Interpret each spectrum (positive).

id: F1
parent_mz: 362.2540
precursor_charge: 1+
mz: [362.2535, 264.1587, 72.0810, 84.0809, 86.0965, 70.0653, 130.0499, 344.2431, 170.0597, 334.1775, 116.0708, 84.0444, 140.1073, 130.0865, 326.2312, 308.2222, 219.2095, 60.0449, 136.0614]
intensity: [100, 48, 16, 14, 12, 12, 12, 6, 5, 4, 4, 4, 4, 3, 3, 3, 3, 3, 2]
assignment: ["precursor", "C15H22NO3+ loss of C3H14O3", "C4H10N+", "C5H10N+", "C5H12N+", "C4H8N+", "C5H8NO3+", "C18H34NO5+ loss of H2O", null, null, "C5H10NO2+", "C4H6NO+", "C8H14NO+", "C6H12NO2+", "C18H32NO4+ loss of 2 H2O", "C18H30NO3+ loss of 3 H2O", null, "C2H6NO+", null]
Formula only (level 4): C18H35NO6, [M+H]+. Retention time: 149 s.

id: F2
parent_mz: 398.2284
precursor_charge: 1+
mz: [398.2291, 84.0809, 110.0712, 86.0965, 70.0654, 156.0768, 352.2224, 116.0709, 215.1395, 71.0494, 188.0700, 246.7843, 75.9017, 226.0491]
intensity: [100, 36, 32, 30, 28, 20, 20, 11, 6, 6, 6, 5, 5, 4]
assignment: ["precursor", "C5H10N+", "C5H8N3+", "C5H12N+", "C4H8N+", "C6H10N3O2+", "C18H30N3O4+ loss of CH2O2", "C5H10NO2+", "C10H19N2O3+ loss of C9H13NO3", "C4H7O+", "C11H10NO2+", null, null, null]
Tentative composition C19H32N3O6+. Retention time: 153 s.

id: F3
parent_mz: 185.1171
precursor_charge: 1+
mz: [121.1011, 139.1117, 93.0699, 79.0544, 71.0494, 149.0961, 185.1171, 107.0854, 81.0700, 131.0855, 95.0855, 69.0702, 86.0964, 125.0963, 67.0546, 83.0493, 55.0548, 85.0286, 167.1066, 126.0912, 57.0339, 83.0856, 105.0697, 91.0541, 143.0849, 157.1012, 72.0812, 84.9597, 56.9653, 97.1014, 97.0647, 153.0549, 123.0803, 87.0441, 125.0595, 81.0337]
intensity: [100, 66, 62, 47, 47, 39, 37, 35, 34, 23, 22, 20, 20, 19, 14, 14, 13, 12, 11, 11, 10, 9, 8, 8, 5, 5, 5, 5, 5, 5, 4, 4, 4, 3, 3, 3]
assignment: ["C9H13+ loss of CH2O2 + H2O", "C9H15O+ loss of CH2O2", "C7H9+ loss of C3H8O3", "C6H7+ loss of C4H10O3", "C4H7O+ loss of C6H10O2", "C10H13O+ loss of 2 H2O", "precursor", "C8H11+ loss of C2H6O3", "C6H9+ loss of C4H8O3", "C10H11+ loss of 3 H2O", "C7H11+ loss of C3H6O3", "C5H9+ loss of C5H8O3", null, "C8H13O+ loss of C2H4O2", "C5H7+ loss of C5H10O3", "C5H7O+ loss of C5H10O2", "C4H7+ loss of C6H10O3", "C4H5O2+ loss of C6H12O", "C10H15O2+ loss of H2O", null, "C3H5O+ loss of C7H12O2", "C6H11+ loss of C4H6O3", "C8H9+ loss of C2H8O3", "C7H7+ loss of C3H10O3", null, null, null, null, null, "C7H13+ loss of C3H4O3", "C6H9O+ loss of C4H8O2", null, null, null, null, null]
The ion is best explained as C10H17O3+. Retention time: 162 s.

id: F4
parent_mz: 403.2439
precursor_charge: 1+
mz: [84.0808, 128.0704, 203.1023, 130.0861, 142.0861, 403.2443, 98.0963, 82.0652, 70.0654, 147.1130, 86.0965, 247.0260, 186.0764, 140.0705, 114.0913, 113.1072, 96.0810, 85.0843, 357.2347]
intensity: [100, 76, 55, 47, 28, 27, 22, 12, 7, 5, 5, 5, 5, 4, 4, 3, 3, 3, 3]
assignment: ["C5H10N+", "C6H10NO2+", "C8H15N2O4+", "C6H12NO2+", "C7H12NO2+", "precursor", "C6H12N+", "C5H8N+", "C4H8N+", "C6H15N2O2+", "C5H12N+", null, "C8H12NO4+", "C7H10NO2+", "C6H12NO+", null, null, null, null]
Best formula C19H34N2O7 as [M+H]+; not identified further. Retention time: 164 s.

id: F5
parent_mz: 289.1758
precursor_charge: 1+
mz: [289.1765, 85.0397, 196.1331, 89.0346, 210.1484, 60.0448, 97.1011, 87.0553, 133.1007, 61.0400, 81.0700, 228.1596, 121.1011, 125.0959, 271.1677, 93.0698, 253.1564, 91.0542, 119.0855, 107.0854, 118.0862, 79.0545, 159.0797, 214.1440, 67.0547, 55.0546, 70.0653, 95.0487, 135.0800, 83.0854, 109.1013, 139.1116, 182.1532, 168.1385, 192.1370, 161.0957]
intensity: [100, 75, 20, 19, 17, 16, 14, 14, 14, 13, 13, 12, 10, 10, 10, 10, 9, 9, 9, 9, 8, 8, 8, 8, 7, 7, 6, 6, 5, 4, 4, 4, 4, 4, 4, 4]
assignment: ["precursor", "C3H5N2O+", "C11H18NO2+ loss of C2H7NO3", "C2H5N2O2+", "C12H20NO2+ loss of CH5NO3", "C2H6NO+", "C7H13+ loss of C6H12N2O5", "C3H7N2O+", "C10H13+ loss of C3H12N2O5", null, "C6H9+", "C12H22NO3+ loss of CH3NO2", "C9H13+ loss of C4H12N2O5", "C8H13O+ loss of C5H12N2O4", null, "C7H9+ loss of C6H16N2O5", null, "C7H7+ loss of C6H18N2O5", "C9H11+ loss of C4H14N2O5", "C8H11+ loss of C5H14N2O5", "C5H12NO2+ loss of C8H13NO3", "C6H7+", "C11H11O+ loss of C2H14N2O4", "C11H20NO3+ loss of C2H5NO2", "C5H7+", "C4H7+", "C4H8N+", "C6H7O+ loss of C7H18N2O4", "C9H11O+ loss of C4H14N2O4", "C6H11+", "C8H13+ loss of C5H12N2O5", "C9H15O+ loss of C4H10N2O4", "C11H20NO+ loss of C2H5NO4", "C10H18NO+ loss of C3H7NO4", null, "C11H13O+ loss of C2H12N2O4"]
Best formula C13H24N2O5 as [M+H]+; not identified further. Retention time: 174 s.

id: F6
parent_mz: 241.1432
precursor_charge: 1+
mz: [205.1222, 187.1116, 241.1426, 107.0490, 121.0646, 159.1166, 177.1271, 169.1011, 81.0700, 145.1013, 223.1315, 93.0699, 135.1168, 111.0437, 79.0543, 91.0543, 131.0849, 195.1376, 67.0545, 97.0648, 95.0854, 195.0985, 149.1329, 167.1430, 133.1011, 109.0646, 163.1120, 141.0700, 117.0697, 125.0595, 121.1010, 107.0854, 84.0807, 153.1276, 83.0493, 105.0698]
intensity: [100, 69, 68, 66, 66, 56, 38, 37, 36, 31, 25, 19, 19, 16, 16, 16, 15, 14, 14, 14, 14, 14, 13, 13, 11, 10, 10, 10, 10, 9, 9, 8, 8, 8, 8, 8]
assignment: ["C13H17O2+ loss of 2 H2O", "C13H15O+ loss of 3 H2O", "precursor", "C7H7O+ loss of C6H14O3", "C8H9O+ loss of C5H12O3", "C12H15+ loss of CH6O4", "C12H17O+ loss of CH2O2 + H2O", "C13H13+ loss of H8O4", "C6H9+ loss of C7H12O4", "C11H13+ loss of C2H8O4", null, "C7H9+ loss of C6H12O4", "C10H15+ loss of C3H6O4", null, "C6H7+ loss of C7H14O4", "C7H7+ loss of C6H14O4", "C10H11+ loss of C3H10O4", "C12H19O2+ loss of CH2O2", "C5H7+ loss of C8H14O4", null, "C7H11+ loss of C6H10O4", null, "C11H17+ loss of C2H4O4", null, "C10H13+ loss of C3H8O4", "C7H9O+ loss of C6H12O3", "C11H15O+ loss of C2H6O3", "C11H9+ loss of C2H12O4", "C9H9+ loss of C4H12O4", null, "C9H13+ loss of C4H8O4", "C8H11+ loss of C5H10O4", null, null, null, "C8H9+ loss of C5H12O4"]
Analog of Isolactarorufin (CC1(C)CC2C(C1)C(C)(O)C13CC1(COC3=O)C2O); mass difference -26.0157, -C2H2. So [M+H]+ of C13H20O4. The formula is firmer than the structure. Retention time: 179 s.

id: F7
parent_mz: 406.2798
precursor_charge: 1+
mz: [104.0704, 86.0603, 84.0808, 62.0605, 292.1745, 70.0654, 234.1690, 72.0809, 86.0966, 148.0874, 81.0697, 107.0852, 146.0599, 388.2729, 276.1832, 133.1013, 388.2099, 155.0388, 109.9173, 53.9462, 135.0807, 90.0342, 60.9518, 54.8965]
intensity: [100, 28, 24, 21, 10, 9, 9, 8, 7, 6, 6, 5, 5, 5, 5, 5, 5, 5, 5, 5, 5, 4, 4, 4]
assignment: [null, null, null, null, "C13H26NO6+ loss of C7H14O", null, "C11H24NO4+ loss of C9H16O3", null, null, null, "C6H9+", "C8H11+", null, null, null, "C10H13+", null, null, null, null, "C9H11O+", null, null, null]
Tentative composition C20H40NO7+. Another ion of the same compound would help confirm this. Retention time: 206 s.

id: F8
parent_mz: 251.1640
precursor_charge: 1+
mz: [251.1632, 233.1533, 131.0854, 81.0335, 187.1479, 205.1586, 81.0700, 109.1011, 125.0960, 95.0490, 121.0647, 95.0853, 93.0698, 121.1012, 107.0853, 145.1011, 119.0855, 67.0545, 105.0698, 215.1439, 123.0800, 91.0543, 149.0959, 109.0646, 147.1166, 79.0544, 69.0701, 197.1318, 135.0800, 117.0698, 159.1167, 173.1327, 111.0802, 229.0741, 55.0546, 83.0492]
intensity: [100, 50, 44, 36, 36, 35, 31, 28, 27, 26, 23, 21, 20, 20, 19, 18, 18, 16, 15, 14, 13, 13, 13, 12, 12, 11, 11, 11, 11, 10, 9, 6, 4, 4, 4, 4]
assignment: ["precursor", "C15H21O2+ loss of H2O", "C10H11+ loss of C5H12O3", "C5H5O+ loss of C10H18O2", "C14H19+ loss of CH2O2 + H2O", "C14H21O+ loss of CH2O2", "C6H9+ loss of C9H14O3", "C8H13+ loss of C7H10O3", null, "C6H7O+ loss of C9H16O2", "C8H9O+ loss of C7H14O2", "C7H11+ loss of C8H12O3", "C7H9+ loss of C8H14O3", "C9H13+ loss of C6H10O3", "C8H11+ loss of C7H12O3", "C11H13+ loss of C4H10O3", "C9H11+ loss of C6H12O3", "C5H7+ loss of C10H16O3", "C8H9+ loss of C7H14O3", "C15H19O+ loss of 2 H2O", "C8H11O+ loss of C7H12O2", "C7H7+ loss of C8H16O3", null, "C7H9O+ loss of C8H14O2", "C11H15+ loss of C4H8O3", "C6H7+ loss of C9H16O3", "C5H9+ loss of C10H14O3", null, "C9H11O+ loss of C6H12O2", "C9H9+ loss of C6H14O3", "C12H15+ loss of C3H8O3", "C13H17+ loss of C2H6O3", null, null, "C4H7+ loss of C11H16O3", "C5H7O+ loss of C10H16O2"]
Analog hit: 12,15-dihydroxy-7-methyl-8-oxabicyclo[11.3.0]hexadeca-2,10-dien-9-one | CC1CCCC=CC2CC(O)CC2C(O)C=CC(=O)O1 | [M+H-H2O]+ | delta -12.0000 | -C. That gives C15H23O3+. The link is tentative. Retention time: 209 s.

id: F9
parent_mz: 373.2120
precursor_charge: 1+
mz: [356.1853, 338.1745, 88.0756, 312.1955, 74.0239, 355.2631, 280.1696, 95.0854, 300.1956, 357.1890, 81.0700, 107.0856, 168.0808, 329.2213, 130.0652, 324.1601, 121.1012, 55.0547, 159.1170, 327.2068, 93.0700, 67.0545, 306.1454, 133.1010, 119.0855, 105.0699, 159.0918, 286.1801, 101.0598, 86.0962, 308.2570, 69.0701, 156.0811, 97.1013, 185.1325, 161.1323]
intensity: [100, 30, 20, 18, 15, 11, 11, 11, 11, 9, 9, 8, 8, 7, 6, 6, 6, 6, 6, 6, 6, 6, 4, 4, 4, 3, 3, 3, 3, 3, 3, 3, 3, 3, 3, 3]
assignment: ["C21H26NO4+ loss of NH3", "C21H24NO3+ loss of H2O + NH3", "C4H10NO+", "C20H26NO2+ loss of CH3NO2", "C2H4NO2+", null, "C19H22NO+ loss of C2H7NO3", "C7H11+", "C19H26NO2+ loss of C2H3NO2", null, "C6H9+", "C8H11+", "C12H10N+", "C20H29N2O2+ loss of CO2", "C9H8N+", "C20H22NO3+ loss of CH7NO", "C9H13+", "C4H7+", "C12H15+", "C20H27N2O2+ loss of CH2O2", "C7H9+", "C5H7+", null, null, null, null, null, null, null, null, null, null, null, null, null, null]
Formula only (level 4): C21H28N2O4, [M+H]+. Retention time: 244 s.

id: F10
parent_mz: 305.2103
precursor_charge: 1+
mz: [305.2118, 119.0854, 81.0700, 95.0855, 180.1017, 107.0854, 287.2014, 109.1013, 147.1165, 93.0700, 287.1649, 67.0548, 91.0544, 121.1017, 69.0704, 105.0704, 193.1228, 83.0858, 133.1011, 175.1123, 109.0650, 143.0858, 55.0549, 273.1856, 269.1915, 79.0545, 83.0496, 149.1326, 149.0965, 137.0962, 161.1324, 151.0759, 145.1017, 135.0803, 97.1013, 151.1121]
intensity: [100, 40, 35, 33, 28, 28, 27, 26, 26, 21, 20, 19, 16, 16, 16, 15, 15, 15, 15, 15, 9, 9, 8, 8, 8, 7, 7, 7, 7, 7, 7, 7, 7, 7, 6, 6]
assignment: ["precursor", "C9H11+ loss of C10H18O3", "C6H9+", "C7H11+", null, "C8H11+ loss of C11H18O3", "C19H27O2+ loss of H2O", "C8H13+ loss of C11H16O3", "C11H15+ loss of C8H14O3", "C7H9+", null, "C5H7+", "C7H7+", "C9H13+ loss of C10H16O3", "C5H9+", "C8H9+", "C12H17O2+ loss of C7H12O", "C6H11+", "C10H13+ loss of C9H16O3", "C12H15O+ loss of C7H14O2", "C7H9O+ loss of C12H20O2", "C11H11+ loss of C8H18O3", "C4H7+", null, null, "C6H7+", "C5H7O+", "C11H17+ loss of C8H12O3", "C10H13O+ loss of C9H16O2", "C9H13O+ loss of C10H16O2", "C12H17+ loss of C7H12O3", "C9H11O2+ loss of C10H18O", "C11H13+ loss of C8H16O3", "C9H11O+ loss of C10H18O2", "C7H13+", "C10H15O+ loss of C9H14O2"]
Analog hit: FA 18:4 | [M+H]+ | delta +27.9949 | +CO. Likely C19H28O3, observed as [M+H]+. Treat the relationship as a lead only. Retention time: 268 s.

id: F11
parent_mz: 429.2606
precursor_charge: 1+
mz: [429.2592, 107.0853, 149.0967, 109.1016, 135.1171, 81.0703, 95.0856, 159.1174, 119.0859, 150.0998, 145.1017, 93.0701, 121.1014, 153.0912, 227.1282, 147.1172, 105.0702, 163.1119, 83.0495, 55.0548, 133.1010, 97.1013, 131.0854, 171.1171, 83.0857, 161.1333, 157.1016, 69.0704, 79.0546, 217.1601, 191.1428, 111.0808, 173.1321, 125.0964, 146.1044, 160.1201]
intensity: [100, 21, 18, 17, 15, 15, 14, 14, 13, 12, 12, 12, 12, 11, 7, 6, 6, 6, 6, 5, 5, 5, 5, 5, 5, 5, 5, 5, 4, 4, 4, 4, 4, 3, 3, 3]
assignment: ["precursor", "C8H11+", "C10H13O+", "C8H13+", "C10H15+", "C6H9+", "C7H11+", "C12H15+", "C9H11+", null, "C11H13+", "C7H9+", "C9H13+", "C9H13O2+", "C12H19O4+", "C11H15+", "C8H9+", "C11H15O+", "C5H7O+", "C4H7+", "C10H13+", "C7H13+", "C10H11+", "C13H15+", "C6H11+", "C12H17+", "C12H13+", "C5H9+", "C6H7+", null, "C13H19O+", "C7H11O+", "C13H17+", "C8H13O+", null, null]
C24H38NaO5+; most likely C24H38O5 as [M+Na]+. No structure assigned. Retention time: 296 s.

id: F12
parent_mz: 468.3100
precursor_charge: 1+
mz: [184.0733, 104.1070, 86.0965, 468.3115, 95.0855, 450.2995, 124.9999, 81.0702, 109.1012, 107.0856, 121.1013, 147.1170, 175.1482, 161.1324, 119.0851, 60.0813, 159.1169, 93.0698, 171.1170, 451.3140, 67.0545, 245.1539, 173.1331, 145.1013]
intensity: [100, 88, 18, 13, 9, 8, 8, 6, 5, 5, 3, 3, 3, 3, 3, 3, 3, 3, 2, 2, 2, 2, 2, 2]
assignment: ["C5H15NO4P+", "C5H14NO+", "C5H12N+", "precursor", "C7H11+", null, "C2H6O4P+", "C6H9+", "C8H13+", "C8H11+", null, null, null, null, null, null, null, null, null, null, null, null, null, null]
The ion is C22H47NO7P+. Class: Glycerophospholipids. Retention time: 340 s.

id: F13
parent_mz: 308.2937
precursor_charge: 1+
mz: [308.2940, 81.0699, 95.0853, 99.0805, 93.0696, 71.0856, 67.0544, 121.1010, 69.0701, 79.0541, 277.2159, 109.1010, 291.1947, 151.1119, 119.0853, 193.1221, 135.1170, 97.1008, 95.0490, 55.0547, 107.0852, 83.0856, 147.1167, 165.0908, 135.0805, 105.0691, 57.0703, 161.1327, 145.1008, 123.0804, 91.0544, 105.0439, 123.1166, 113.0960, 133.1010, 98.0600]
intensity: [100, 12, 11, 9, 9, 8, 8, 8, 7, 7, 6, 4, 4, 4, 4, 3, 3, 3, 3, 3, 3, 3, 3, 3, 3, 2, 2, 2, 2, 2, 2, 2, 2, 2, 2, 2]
assignment: ["precursor", "C6H9+", "C7H11+", "C6H11O+", "C7H9+", "C5H11+", "C5H7+", "C9H13+ loss of C11H25NO", "C5H9+", "C6H7+", null, "C8H13+ loss of C12H25NO", null, "C10H15O+ loss of C10H23N", "C9H11+ loss of C11H27NO", null, "C10H15+ loss of C10H23NO", "C7H13+", "C6H7O+", "C4H7+", "C8H11+", "C6H11+", "C11H15+ loss of C9H23NO", null, "C9H11O+ loss of C11H27N", "C8H9+", "C4H9+", "C12H17+ loss of C8H21NO", "C11H13+ loss of C9H25NO", "C8H11O+ loss of C12H27N", "C7H7+", null, "C9H15+ loss of C11H23NO", "C7H13O+ loss of C13H25N", "C10H13+ loss of C10H25NO", "C5H8NO+"]
The ion is C20H38NO+. Retention time: 373 s.

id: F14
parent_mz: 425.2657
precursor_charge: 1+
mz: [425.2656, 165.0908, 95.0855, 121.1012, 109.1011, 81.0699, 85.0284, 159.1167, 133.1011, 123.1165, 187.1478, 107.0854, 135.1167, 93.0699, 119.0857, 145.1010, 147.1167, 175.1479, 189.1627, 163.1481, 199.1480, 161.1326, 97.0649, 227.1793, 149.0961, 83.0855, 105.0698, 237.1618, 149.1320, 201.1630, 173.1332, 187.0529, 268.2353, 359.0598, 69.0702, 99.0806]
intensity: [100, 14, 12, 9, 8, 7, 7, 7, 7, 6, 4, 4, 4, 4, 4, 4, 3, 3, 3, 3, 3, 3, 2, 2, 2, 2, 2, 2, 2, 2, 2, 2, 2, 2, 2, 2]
assignment: ["precursor", "C10H13O2+", "C7H11+", "C9H13+", "C8H13+", "C6H9+", "C4H5O2+", "C12H15+", "C10H13+", "C9H15+", "C14H19+", "C8H11+", "C10H15+", "C7H9+", "C9H11+", "C11H13+", "C11H15+", "C13H19+", null, "C12H19+", "C15H19+", "C12H17+", "C6H9O+", "C17H23+ loss of C8H15NaO4", "C10H13O+", "C6H11+", "C8H9+", null, "C11H17+", "C15H21+", "C13H17+", null, null, null, "C5H9+", "C6H11O+"]
C25H38NaO4+; most likely C25H38O4 as [M+Na]+. No structure assigned. Class: Steroids and steroid derivatives. Another ion of the same compound would help confirm this. Retention time: 394 s.

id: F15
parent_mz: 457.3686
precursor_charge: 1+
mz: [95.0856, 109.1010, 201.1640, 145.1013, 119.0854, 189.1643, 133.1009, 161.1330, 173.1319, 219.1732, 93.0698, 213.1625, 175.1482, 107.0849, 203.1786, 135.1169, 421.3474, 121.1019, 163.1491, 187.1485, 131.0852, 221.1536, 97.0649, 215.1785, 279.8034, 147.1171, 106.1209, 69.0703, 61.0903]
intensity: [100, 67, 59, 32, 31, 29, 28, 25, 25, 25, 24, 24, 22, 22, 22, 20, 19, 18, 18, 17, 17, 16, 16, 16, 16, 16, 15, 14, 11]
assignment: ["C7H11+", "C8H13+", "C15H21+", "C11H13+", "C9H11+", "C14H21+", "C10H13+", "C12H17+", "C13H17+", null, "C7H9+", null, "C13H19+", "C8H11+", "C15H23+", "C10H15+", null, "C9H13+", null, "C14H19+", "C10H11+", "C14H21O2+", "C6H9O+", "C16H23+", null, "C11H15+", null, "C5H9+", null]
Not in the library, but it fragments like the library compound (CC(=CCCC(C)C1CCC2(C)C3=CCC4C(C)(C)C(=O)CCC4(C)C3CCC12C)C(=O)O) offset by +2.0157 = +H2. That gives C30H48O3 ([M+H]+). The link is tentative. Retention time: 410 s.

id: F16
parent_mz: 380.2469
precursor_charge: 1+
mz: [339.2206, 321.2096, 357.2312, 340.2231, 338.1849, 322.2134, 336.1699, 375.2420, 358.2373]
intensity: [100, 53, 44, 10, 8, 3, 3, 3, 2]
Unknown. Retention time: 419 s.

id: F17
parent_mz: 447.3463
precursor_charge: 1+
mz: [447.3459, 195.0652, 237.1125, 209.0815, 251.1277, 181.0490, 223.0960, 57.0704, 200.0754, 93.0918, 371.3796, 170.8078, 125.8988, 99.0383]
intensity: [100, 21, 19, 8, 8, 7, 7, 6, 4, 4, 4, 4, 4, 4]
assignment: ["precursor", "C10H11O4+", "C13H17O4+", "C11H13O4+", "C14H19O4+ loss of C14H28", "C9H9O4+", "C12H15O4+", "C4H9+", null, null, null, null, null, null]
The ion is C28H47O4+. Retention time: 471 s.
Chance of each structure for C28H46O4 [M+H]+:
CCCCCCCCCCCCCCCCCC1CC(=O)c2c(O)c(C)c(O)c(C)c2O1 (0.07)
CCCCC=CCCCCCCCCCCCCCCCC1=C(O)C(=O)C(C)=C(O)C1=O (0.03)
CCCCC=CCCCCCCCCCCCCCCCCC1=C(O)C(=O)C=C(O)C1=O (in silico) (0.03)
other (0.87)

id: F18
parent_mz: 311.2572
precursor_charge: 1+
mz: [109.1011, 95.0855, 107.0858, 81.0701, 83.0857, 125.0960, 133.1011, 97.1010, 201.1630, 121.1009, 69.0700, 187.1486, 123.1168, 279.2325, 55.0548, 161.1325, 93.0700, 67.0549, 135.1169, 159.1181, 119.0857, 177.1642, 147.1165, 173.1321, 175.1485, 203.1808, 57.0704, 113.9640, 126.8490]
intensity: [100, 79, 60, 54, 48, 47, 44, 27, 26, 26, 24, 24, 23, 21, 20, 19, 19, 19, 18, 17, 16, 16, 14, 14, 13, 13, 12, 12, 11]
assignment: ["C8H13+", "C7H11+", "C8H11+", "C6H9+", "C6H11+", "C8H13O+ loss of C11H22O2", "C10H13+ loss of C9H22O3", "C7H13+", null, "C9H13+ loss of C10H22O3", "C5H9+", null, "C9H15+ loss of C10H20O3", "C18H31O2+ loss of CH4O", "C4H7+", "C12H17+ loss of C7H18O3", "C7H9+", "C5H7+", "C10H15+ loss of C9H20O3", null, "C9H11+ loss of C10H24O3", "C13H21+ loss of C6H14O3", "C11H15+ loss of C8H20O3", null, null, null, "C4H9+", null, null]
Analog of FA 18:2;O; mass difference +14.0157, +CH2. Formula C19H34O3, [M+H]+. The link is tentative. Retention time: 479 s.

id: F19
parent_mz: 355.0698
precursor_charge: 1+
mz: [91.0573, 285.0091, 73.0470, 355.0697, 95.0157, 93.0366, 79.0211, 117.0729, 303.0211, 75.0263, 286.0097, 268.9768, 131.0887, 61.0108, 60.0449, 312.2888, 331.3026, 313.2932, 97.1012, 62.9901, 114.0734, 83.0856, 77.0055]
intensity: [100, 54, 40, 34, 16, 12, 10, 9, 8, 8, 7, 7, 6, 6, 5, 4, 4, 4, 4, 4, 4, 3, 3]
Unassigned. Retention time: 496 s.

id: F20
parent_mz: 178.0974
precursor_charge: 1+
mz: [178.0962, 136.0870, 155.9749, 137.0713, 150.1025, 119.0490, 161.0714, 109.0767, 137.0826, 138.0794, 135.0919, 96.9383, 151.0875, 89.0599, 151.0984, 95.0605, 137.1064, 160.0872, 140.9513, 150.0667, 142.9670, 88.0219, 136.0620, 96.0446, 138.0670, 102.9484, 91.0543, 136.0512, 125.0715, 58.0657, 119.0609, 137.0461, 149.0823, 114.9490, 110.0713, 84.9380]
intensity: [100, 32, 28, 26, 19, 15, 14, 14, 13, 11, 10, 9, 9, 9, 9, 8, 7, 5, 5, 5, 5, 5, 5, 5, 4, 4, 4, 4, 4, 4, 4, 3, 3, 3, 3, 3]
assignment: ["precursor", "C7H10N3+ loss of C2H2O", null, "C7H9N2O+ loss of C2H3N", "C8H12N3+ loss of CO", "C8H7O+ loss of CH5N3", "C9H9N2O+ loss of NH3", "C6H9N2+ loss of C3H3NO", "C8H11NO+•", "C7H10N2O+•", "C8H11N2+ loss of HNCO", null, "C8H11N2O+ loss of HCN", null, null, "C5H7N2+ loss of C4H5NO", null, "C9H10N3+ loss of H2O", null, "C7H8N3O+ loss of C2H4", null, null, null, "C5H6NO+ loss of C4H6N2", "C6H8N3O+ loss of C3H4", null, "C7H7+ loss of C2H5N3O", "C6H6N3O+ loss of C3H6", "C6H9N2O+ loss of C3H3N", "C3H8N+ loss of C6H4N2O", "C7H7N2+ loss of C2H5NO", null, null, null, "C5H8N3+ loss of C4H4O", null]
The ion is C9H12N3O+. Retention time: 704 s.

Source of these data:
Organism or sample type: Mus musculus
Instrument: Q Exactive
Sample metadata: treatment: BBS (control); extract: methanol-water (1:1); sleep: sleep deprivation; strain: C57BL/6N; latitude and longitude as deposited: 42.06 N, 87.67 W; material: stool; method: C18 reverse phase, positive mode, Q Exactive; time: post stress
Title: ONR Primary - Stool
Accession: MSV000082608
